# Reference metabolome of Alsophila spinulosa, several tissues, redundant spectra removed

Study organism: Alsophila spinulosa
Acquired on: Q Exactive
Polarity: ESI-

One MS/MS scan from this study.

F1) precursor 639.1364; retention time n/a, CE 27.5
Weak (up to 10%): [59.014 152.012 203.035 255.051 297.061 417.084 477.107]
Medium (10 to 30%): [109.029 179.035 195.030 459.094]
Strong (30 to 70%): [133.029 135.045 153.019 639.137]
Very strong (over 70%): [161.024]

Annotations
F1 (639.1364): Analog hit: a known compound | O=C1C=CC(O)(C=CC(=O)OCC2OC(Oc3ccc(O)cc3)C(O)C(OC(=O)C=CC3(O)C=CC(=O)C=C3)C2O)C=C1 | [M-H]- | delta +43.9898 | +CO2. 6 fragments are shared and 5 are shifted. Likely C31H28O15, observed as [M-H]-. The link is tentative.
Annotated peaks: m/z 639.137 precursor; m/z 459.094 C22H19O11-; m/z 195.030 C9H7O5-; m/z 179.035 C9H7O4-; m/z 161.024 C9H5O3-; m/z 153.019 C7H5O4-; m/z 135.045 C8H7O2-; m/z 133.029 C8H5O2-; m/z 109.029 C6H5O2-
